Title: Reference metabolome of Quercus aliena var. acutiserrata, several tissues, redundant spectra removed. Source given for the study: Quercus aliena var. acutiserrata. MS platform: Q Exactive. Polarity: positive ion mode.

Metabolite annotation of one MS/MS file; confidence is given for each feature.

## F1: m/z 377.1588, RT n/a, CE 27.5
s [above 20% of base peak]: 67.0550 [C5H7+]	81.0705 [C6H9+]	91.0547 [C7H7+]	93.0703 [C7H9+]	95.0859 [C7H11+]	105.0702 [C8H9+]	107.0494 [C7H7O+]	109.0286 [C6H5O2+]	119.0491 [C8H7O+]	131.0491 [C9H7O+]	137.0596 [C8H9O2+]	151.0753 [C9H11O2+]	162.0672 [C10H10O2+•]	163.0752 [C10H11O2+]	167.0702 [C9H11O3+]	179.0703 [C10H11O3+ (C10H14O4 lost)]	197.0806 [C10H13O4+ (C10H12O3 lost)]	327.1219 [C19H19O5+ (CH6O2 lost)]
What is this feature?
Ion formula C20H25O7+; adduct and structure open.

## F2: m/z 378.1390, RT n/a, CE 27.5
s [above 20% of base peak]: 85.0289 [C4H5O2+]	113.0236 [C5H5O3+]	140.0466 [C7H8O3+•]	155.0702 [C8H11O3+]	199.0599 [C9H11O5+ (C6H13NO5 lost)] | m [5-20%]: 53.0394 [C4H5+]	69.0342 [C4H5O+]	81.0340 [C5H5O+]	95.0133 [C5H3O2+]	95.0496 [C6H7O+]	97.0287 [C5H5O2+]	109.0286 [C6H5O2+]	123.0441 [C7H7O2+]	125.0232 [C6H5O3+]	127.0388 [C6H7O3+]	137.0596 [C8H9O2+]	180.0870 [C6H14NO5+ (C9H10O5 lost)]	181.0495 [C9H9O4+ (C6H15NO6 lost)]
What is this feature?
Likely formula C15H20O10 ([M+NH4]+, ion C15H24NO10+). Likely class: Tannins.
Structure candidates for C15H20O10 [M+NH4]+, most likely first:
  Benzoic acid + 1O, 2MeO, O-Hex, COc1cc(C(=O)OC2OC(CO)C(O)C(O)C2O)cc(OC)c1O 19%
  Glucosyringic acid, COc1cc(C(=O)O)cc(OC)c1OC1OC(CO)C(O)C(O)C1O 15%
  something else 66%

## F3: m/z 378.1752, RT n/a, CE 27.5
s [above 20% of base peak]: 70.0658 [C4H8N+]	112.0759 [C6H10NO+]	140.0704 [C7H10NO2+] | m [5-20%]: 109.0286 [C6H5O2+]	158.0811 [C7H12NO3+]	181.0854 [C10H13O3+ (C6H15NO6 lost)]	284.1128 [C13H18NO6+ (C3H10O3 lost)] | w [below 5%]: 81.0341	85.0290	97.0288	116.0708	127.0389	199.0959	216.0874	266.1027	302.1228
What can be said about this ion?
Likely formula C16H27NO9 ([M+H]+, ion C16H28NO9+). Likely class: Carboxylic acids and derivatives.

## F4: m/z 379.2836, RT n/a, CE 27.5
s [above 20% of base peak]: 81.0705 [C6H9+]	93.0703 [C7H9+]	95.0859 [C7H11+]	107.0858 [C8H11+]	119.0856 [C9H11+]	121.1013 [C9H13+]	133.1011 [C10H13+]	135.1167 [C10H15+]	149.1324 [C11H17+]	165.1273 [C11H17O+]	177.1272 [C12H17O+]	195.1379 [C12H19O2+ (C11H20O2 lost)]	263.2003 [C17H27O2+ (C6H12O2 lost)]	343.2628 [C23H35O2+ (2 H2O lost)]	361.2733 [C23H37O3+ (H2O lost)]	379.2849 [C23H39O4+ precursor] | m [5-20%]: 109.1014 [C8H13+]	147.1164 [C11H15+]
Best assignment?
Ion formula C23H39O4+; adduct and structure open. Likely class: Steroids and steroid derivatives.

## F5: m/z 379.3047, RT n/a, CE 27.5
s [above 20% of base peak]: 67.0549 [C5H7+]	69.0705 [C5H9+]	81.0341 [C5H5O+]	81.0704 [C6H9+]	85.0653 [C5H9O+]	93.0703 [C7H9+]	95.0859 [C7H11+]	97.0650 [C6H9O+]	105.0701 [C8H9+]	107.0857 [C8H11+]	109.0286 [C6H5O2+]	109.1013 [C8H13+]	119.0854 [C9H11+]	121.1012 [C9H13+]	123.1169 [C9H15+]	137.0596 [C8H9O2+]	251.2003	307.2625 [C20H35O2+ (H8O4 lost)]
Which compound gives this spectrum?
Likely formula C20H42O6 ([M+H]+, ion C20H43O6+).

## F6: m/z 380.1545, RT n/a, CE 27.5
s [above 20% of base peak]: 137.0596 [C8H9O2+]	183.0650 [C9H11O4+ (C6H15NO6 lost)] | m [5-20%]: 81.0705 [C6H9+] | w [below 5%]: 55.0184	85.0290	109.0650 [C7H9O+]	138.0629
Which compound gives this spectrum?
Likely formula C15H22O10 ([M+NH4]+, ion C15H26NO10+).
Structure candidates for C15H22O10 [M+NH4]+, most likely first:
  Antirrhinoside, CC12OC1C(O)C1(O)C=COC(OC3OC(CO)C(O)C(O)C3O)C12 7%
  catalpol, OCC1OC(OC2OC=CC3C(O)C4OC4(CO)C23)C(O)C(O)C1O 5%
  something else 88%

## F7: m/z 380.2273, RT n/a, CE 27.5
s [above 20% of base peak]: 71.0498 [C4H7O+]	131.0701 [C6H11O3+]	165.1273 [C11H17O+]	183.1377 [C11H19O2+ (C6H15NO6 lost)]	267.0759	285.0862	331.0918 | m [5-20%]: 57.0343 [C3H5O+]	79.0548 [C6H7+]	81.0704 [C6H9+]	85.0288 [C4H5O2+]	93.0704 [C7H9+]	95.0860 [C7H11+]	105.0701 [C8H9+]	107.0856 [C8H11+]	132.0738	147.1167 [C11H15+]	313.0818
Annotation?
Likely formula C17H30O8 ([M+NH4]+, ion C17H34NO8+).

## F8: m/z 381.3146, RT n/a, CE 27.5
s [above 20% of base peak]: 67.0549 [C5H7+]	81.0705 [C6H9+]	85.0654 [C5H9O+]	93.0703 [C7H9+]	95.0859 [C7H11+]	105.0700 [C8H9+]	107.0857 [C8H11+]	109.1013 [C8H13+]	119.0857 [C9H11+]	121.1014 [C9H13+]	145.1009 [C11H13+]	381.3151 [C27H41O+ precursor] | m [5-20%]: 69.0705 [C5H9+]	133.1010 [C10H13+]	157.1014 [C12H13+]	159.1167 [C12H15+]	255.2106 [C19H27+ (C8H14O lost)]	363.3040 [C27H39+ (H2O lost)]
What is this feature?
Tentative composition C27H41O+.

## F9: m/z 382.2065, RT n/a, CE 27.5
s [above 20% of base peak]: 107.0858 [C8H11+]	167.1065 [C10H15O2+]	185.1170 [C10H17O3+ (C6H15NO6 lost)]	203.1276 [C10H19O4+ (C6H13NO5 lost)] | m [5-20%]: 69.0342 [C4H5O+]	71.0498 [C4H7O+]	81.0705 [C6H9+]	83.0497 [C5H7O+]	85.0289 [C4H5O2+]	89.0602 [C4H9O2+]	95.0859 [C7H11+]	109.1013 [C8H13+]	121.1013 [C9H13+]	125.0960 [C8H13O+]	137.0960 [C9H13O+]	139.1116 [C9H15O+]	155.1066 [C9H15O2+]	220.0603
Identity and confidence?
Likely formula C16H28O9 ([M+NH4]+, ion C16H32NO9+).

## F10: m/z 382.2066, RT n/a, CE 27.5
s [above 20% of base peak]: 167.1065 [C10H15O2+]	185.1171 [C10H17O3+ (C6H15NO6 lost)]	203.1275 [C10H19O4+ (C6H13NO5 lost)] | m [5-20%]: 69.0342 [C4H5O+]	71.0498 [C4H7O+]	81.0705 [C6H9+]	83.0498 [C5H7O+]	85.0289 [C4H5O2+]	95.0858 [C7H11+]	107.0858 [C8H11+]	109.1013 [C8H13+]	121.1013 [C9H13+]	125.0961 [C8H13O+]	137.0959 [C9H13O+]	139.1116 [C9H15O+]	155.1064 [C9H15O2+]	178.0499 [C9H8NO3+]	220.0603
Identity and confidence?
Likely formula C16H28O9 ([M+NH4]+, ion C16H32NO9+).

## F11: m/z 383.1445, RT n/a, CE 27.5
s [above 20% of base peak]: 85.0289 [C4H5O2+]	130.0650 [C9H8N+]	144.0805 [C10H10N+]	145.0759 [C9H9N2+]	157.0758 [C10H9N2+]	158.0599 [C10H8NO+]	175.0865 [C10H11N2O+]	200.0705 [C12H10NO2+ (C5H13NO6 lost)]	203.0812 [C11H11N2O2+ (C6H12O6 lost)]	217.0970 [C12H13N2O2+ (C5H10O6 lost)]	221.0918 [C11H13N2O3+ (C6H10O5 lost)]	245.0915 [C13H13N2O3+ (C4H10O5 lost)]	263.1023 [C13H15N2O4+ (C4H8O4 lost)]	365.1338 [C17H21N2O7+ (H2O lost)]	383.1444 [C17H23N2O8+ precursor] | m [5-20%]: 132.0443 [C8H6NO+]	172.0755 [C11H10NO+]	183.0914 [C12H11N2+]
Identity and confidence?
Likely formula C17H22N2O8 ([M+H]+, ion C17H23N2O8+).

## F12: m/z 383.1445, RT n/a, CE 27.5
s [above 20% of base peak]: 85.0289 [C4H5O2+]	130.0650 [C9H8N+]	144.0804 [C10H10N+]	145.0757 [C9H9N2+]	157.0758 [C10H9N2+]	158.0599 [C10H8NO+]	175.0865 [C10H11N2O+]	183.0915 [C12H11N2+]	185.0709 [C11H9N2O+ (C6H14O7 lost)]	203.0812 [C11H11N2O2+ (C6H12O6 lost)]	217.0968 [C12H13N2O2+ (C5H10O6 lost)]	221.0916 [C11H13N2O3+ (C6H10O5 lost)]	245.0916 [C13H13N2O3+ (C4H10O5 lost)]	263.1023 [C13H15N2O4+ (C4H8O4 lost)]	347.1232 [C17H19N2O6+ (2 H2O lost)]	365.1338 [C17H21N2O7+ (H2O lost)]	383.1445 [C17H23N2O8+ precursor] | m [5-20%]: 169.0757 [C11H9N2+]
What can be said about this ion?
Likely formula C17H22N2O8 ([M+H]+, ion C17H23N2O8+).

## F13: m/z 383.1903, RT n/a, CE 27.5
s [above 20% of base peak]: 57.0707 [C4H9+]	69.0341 [C4H5O+]	71.0498 [C4H7O+]	83.0496 [C5H7O+]	85.0289 [C4H5O2+]	85.0653 [C5H9O+]	101.0600 [C5H9O2+]	103.0757 [C5H11O2+]	127.0390 [C6H7O3+]	137.0807 [C5H13O4+]	203.1430 [C14H19O+ (C2H12O9 lost)]	247.1174 [C11H19O6+ (C5H12O4 lost)] | m [5-20%]: 55.0550 [C4H7+]	81.0342 [C5H5O+]	97.0286 [C5H5O2+]	109.0286 [C6H5O2+]	119.0706 [C5H11O3+]	229.1060
Which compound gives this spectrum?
Likely formula C16H30O10 ([M+H]+, ion C16H31O10+).

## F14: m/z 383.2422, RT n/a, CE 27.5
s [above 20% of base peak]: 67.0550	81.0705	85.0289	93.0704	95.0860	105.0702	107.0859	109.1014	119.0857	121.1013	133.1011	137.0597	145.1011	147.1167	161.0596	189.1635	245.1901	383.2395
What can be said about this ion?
No confident match or formula.

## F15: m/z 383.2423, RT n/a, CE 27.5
s [above 20% of base peak]: 69.0342 [C4H5O+]	71.0499 [C4H7O+]	81.0704 [C6H9+]	85.0289 [C4H5O2+]	93.0703 [C7H9+]	95.0859 [C7H11+]	105.0701 [C8H9+]	107.0858 [C8H11+]	109.1014 [C8H13+]	119.0857 [C9H11+]	121.1014 [C9H13+]	133.1012 [C10H13+]	135.1167 [C10H15+]	145.1012 [C11H13+]	147.1166 [C11H15+]	159.1167 [C12H15+]	203.1795 [C15H23+ (C6H12O6 lost)]	383.2437 [C21H35O6+ precursor]
What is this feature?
Ion formula C21H35O6+; adduct and structure open. Likely class: Prenol lipids.

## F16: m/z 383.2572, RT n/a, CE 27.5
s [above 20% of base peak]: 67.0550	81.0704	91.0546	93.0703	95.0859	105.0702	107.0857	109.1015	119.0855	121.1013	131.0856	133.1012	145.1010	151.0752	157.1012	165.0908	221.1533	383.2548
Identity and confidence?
Not annotated.

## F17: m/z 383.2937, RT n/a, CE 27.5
s [above 20% of base peak]: 81.0705 [C6H9+]	93.0703 [C7H9+]	95.0859 [C7H11+]	105.0702 [C8H9+]	107.0858 [C8H11+]	109.1014 [C8H13+]	119.0856 [C9H11+]	121.1013 [C9H13+]	133.1012 [C10H13+]	135.1167 [C10H15+]	145.1010 [C11H13+]	147.1167 [C11H15+]	159.1167 [C12H15+]	161.1324 [C12H17+]	187.1480 [C14H19+ (C12H20O2 lost)]	189.1635 [C14H21+ (C12H18O2 lost)]	201.1635 [C15H21+ (C11H18O2 lost)]	383.2935 [C26H39O2+ precursor]
Identity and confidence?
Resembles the [M+H-H2O]+ spectrum of enoxolone (CC1(C(=O)O)CCC2(C)CCC3(C)C(=CC(=O)C4C5(C)CCC(O)C(C)(C)C5CCC43C)C2C1, m/z 453.3363); the precursor differs by -C4H6O. That gives C26H39O2+. The formula is firmer than the structure.

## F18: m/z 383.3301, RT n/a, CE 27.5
s [above 20% of base peak]: 81.0705 [C6H9+]	95.0860 [C7H11+]	109.1014 [C8H13+]	123.1168 [C9H15+]	137.1323 [C10H17+]	383.3323 [C27H43O+ precursor] | m [5-20%]: 67.0548 [C5H7+]	69.0706 [C5H9+]	93.0702 [C7H9+]	107.0857 [C8H11+]	119.0857 [C9H11+]	121.1011 [C9H13+]	133.1008 [C10H13+]	135.1167 [C10H15+]	149.1325 [C11H17+]	151.1478 [C11H19+]	159.1174 [C12H15+]	215.1797 [C16H23+ (C11H20O lost)]
Identity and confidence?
Ion formula C27H43O+; adduct and structure open.

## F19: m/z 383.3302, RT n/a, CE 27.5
s [above 20% of base peak]: 81.0705 [C6H9+]	85.0653 [C5H9O+]	95.0859 [C7H11+]	105.0702 [C8H9+]	107.0857 [C8H11+]	109.1013 [C8H13+]	119.0857 [C9H11+]	121.1013 [C9H13+]	133.1012 [C10H13+]	159.1167 [C12H15+]	161.1324 [C12H17+]	163.1479 [C12H19+]	175.1479 [C13H19+]	189.1637 [C14H21+ (C13H22O lost)]	203.1792 [C15H23+ (C12H20O lost)]	383.3305 [C27H43O+ precursor] | m [5-20%]: 93.0703 [C7H9+]	191.1794 [C14H23+ (C13H20O lost)]
What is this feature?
Ion formula C27H43O+; adduct and structure open. Likely class: Steroids and steroid derivatives.

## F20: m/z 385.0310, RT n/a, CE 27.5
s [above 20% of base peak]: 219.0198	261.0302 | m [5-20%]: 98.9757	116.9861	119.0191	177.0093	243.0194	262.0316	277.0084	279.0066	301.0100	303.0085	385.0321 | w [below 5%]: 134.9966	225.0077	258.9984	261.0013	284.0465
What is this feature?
No confident match or formula.

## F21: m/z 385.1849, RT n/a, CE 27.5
s [above 20% of base peak]: 85.0289 [C4H5O2+]	121.0649 [C8H9O+]	177.1271 [C12H17O+]	205.1220 [C13H17O2+ (C6H12O6 lost)]	223.1325 [C13H19O3+ (C6H10O5 lost)] | m [5-20%]: 69.0342 [C4H5O+]	83.0497 [C5H7O+]	93.0702 [C7H9+]	97.0289 [C5H5O2+]	105.0701 [C8H9+]	107.0858 [C8H11+]	119.0857 [C9H11+]	135.0801 [C9H11O+]	135.1171 [C10H15+]	159.1167 [C12H15+]	163.1112 [C11H15O+]	179.1067 [C11H15O2+]	207.1379 [C13H19O2+ (C6H10O6 lost)]
Best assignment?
Likely formula C19H28O8 ([M+H]+, ion C19H29O8+).

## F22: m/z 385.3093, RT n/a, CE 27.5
s [above 20% of base peak]: 67.0550 [C5H7+]	81.0705 [C6H9+]	93.0704 [C7H9+]	95.0860 [C7H11+]	105.0701 [C8H9+]	107.0858 [C8H11+]	109.1014 [C8H13+]	119.0857 [C9H11+]	121.1013 [C9H13+]	133.1011 [C10H13+]	135.1168 [C10H15+]	147.1166 [C11H15+]	175.1481 [C13H19+]	177.1637 [C13H21+]	189.1636 [C14H21+ (C12H20O2 lost)]	195.1380 [C12H19O2+ (C14H22 lost)]	203.1793 [C15H23+ (C11H18O2 lost)]	385.3103 [C26H41O2+ precursor]
Identity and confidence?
Ion formula C26H41O2+; adduct and structure open. Likely class: Steroids and steroid derivatives.

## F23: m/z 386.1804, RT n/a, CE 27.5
s [above 20% of base peak]: 160.1120 [C11H14N+]	178.1224 [C11H16NO+]	224.1278 [C12H18NO3+ (C6H10O5 lost)] | m [5-20%]: 69.0342 [C4H5O+]	85.0289 [C4H5O2+]	97.0288 [C5H5O2+]	105.0701 [C8H9+]	120.0809 [C8H10N+]	167.0699 [C9H11O3+]	206.1173 [C12H16NO2+ (C6H12O6 lost)]	386.1822 [C18H28NO8+ precursor] | w [below 5%]: 103.0545	107.0496	109.0288	118.0654 [C8H8N+]	127.0390 [C6H7O3+]	145.0494	225.1305
What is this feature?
Likely formula C18H27NO8 ([M+H]+, ion C18H28NO8+). Likely class: Carboxylic acids and derivatives.
Structure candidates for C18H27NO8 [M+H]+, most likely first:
  CC(CNC(Cc1ccccc1)C(=O)O)OC1OC(CO)C(O)C(O)C1O (in silico) 21%
  something else 79%

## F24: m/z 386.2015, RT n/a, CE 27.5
s [above 20% of base peak]: 85.0289 [C4H5O2+]	97.0288 [C5H5O2+]	127.0390 [C6H7O3+]	145.0494 [C6H9O4+]	163.0600 [C6H11O5+] | m [5-20%]: 55.0187 [C3H3O+]	57.0343 [C3H5O+]	61.0292 [C2H5O2+]	69.0342 [C4H5O+]	73.0291 [C3H5O2+]	91.0393 [C3H7O3+]	109.0286 [C6H5O2+]	115.0391 [C5H7O3+]	133.0495 [C5H9O4+]	237.1332 [C10H21O6+ (C5H11NO4 lost)] | w [below 5%]: 81.0340 [C5H5O+]	87.0446 [C4H7O2+]	99.0444
What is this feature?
Likely formula C15H28O10 ([M+NH4]+, ion C15H32NO10+).

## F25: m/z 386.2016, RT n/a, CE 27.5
s [above 20% of base peak]: 69.0342 [C4H5O+]	73.0291 [C3H5O2+]	85.0290 [C4H5O2+]	97.0288 [C5H5O2+]	115.0392 [C5H7O3+]	127.0389 [C6H7O3+]	133.0495 [C5H9O4+]	145.0494 [C6H9O4+]	163.0599 [C6H11O5+] | m [5-20%]: 55.0188 [C3H3O+]	57.0344 [C3H5O+]	61.0292 [C2H5O2+]	87.0446 [C4H7O2+]	109.0287 [C6H5O2+]	223.0595	237.1326 [C10H21O6+ (C5H11NO4 lost)]	259.0817	295.1033
Identity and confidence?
Likely formula C15H28O10 ([M+NH4]+, ion C15H32NO10+).
Structure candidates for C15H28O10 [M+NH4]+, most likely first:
  CCCCOC1OC(COC2OCC(O)C(O)C2O)C(O)C(O)C1O (in silico) 7%
  CCC(C)OC1OC(COC2OCC(O)C(O)C2O)C(O)C(O)C1O (in silico) 5%
  CC(C)COC1OC(COC2OCC(O)C(O)C2O)C(O)C(O)C1O (in silico) 4%
  something else 84%

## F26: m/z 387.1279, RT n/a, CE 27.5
s [above 20% of base peak]: 167.0701 [C9H11O3+] | w [below 5%]: 123.0441 [C7H7O2+]	168.0735	193.0858	211.0963 [C11H15O4+ (C6H8O6 lost)]
What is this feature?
Ion formula C17H23O10+; adduct and structure open.

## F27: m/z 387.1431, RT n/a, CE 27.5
s [above 20% of base peak]: 137.0596 [C8H9O2+]	201.0909 [C13H13O2+ (C8H10O5 lost)] | m [5-20%]: 122.0364	167.0702 [C9H11O3+]	181.0494 [C9H9O4+]	233.0807 [C13H13O4+ (C8H10O3 lost)]	245.0805 [C14H13O4+ (C7H10O3 lost)]	387.1432 [C21H23O7+ precursor] | w [below 5%]: 91.0548	94.0417	138.0629	151.0756	158.0727	174.0675	189.0907 [C12H13O2+ (C9H10O5 lost)]	215.0694	285.1117	357.1331 [C20H21O6+ (CH2O lost)]
Identity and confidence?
Likely formula C21H22O7 ([M+H]+, ion C21H23O7+).

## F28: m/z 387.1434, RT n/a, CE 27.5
s [above 20% of base peak]: 137.0596 [C8H9O2+]	181.0494 [C9H9O4+]	387.1438 [C21H23O7+ precursor] | m [5-20%]: 122.0363	151.0389 [C8H7O3+]	167.0702 [C9H11O3+]	191.0700 [C11H11O3+ (C10H12O4 lost)]	357.1328 [C20H21O6+ (CH2O lost)] | w [below 5%]: 97.0653	103.0546	131.0492	143.0491	145.0648	163.0754	173.0598	205.0858	235.0958	369.1337
What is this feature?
Ion formula C21H23O7+; adduct and structure open.

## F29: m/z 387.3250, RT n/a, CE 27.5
s [above 20% of base peak]: 67.0549 [C5H7+]	69.0706 [C5H9+]	81.0704 [C6H9+]	93.0703 [C7H9+]	95.0860 [C7H11+]	105.0702 [C8H9+]	107.0858 [C8H11+]	109.1014 [C8H13+]	119.0857 [C9H11+]	121.1012 [C9H13+]	133.1010 [C10H13+]	135.1167 [C10H15+]	147.1167 [C11H15+]	159.1168 [C12H15+]	161.1322 [C12H17+]	271.2420 [C20H31+ (C6H12O2 lost)]	369.3149 [C26H41O+ (H2O lost)]	387.3263 [C26H43O2+ precursor]
What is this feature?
Ion formula C26H43O2+; adduct and structure open. Likely class: Steroids and steroid derivatives.
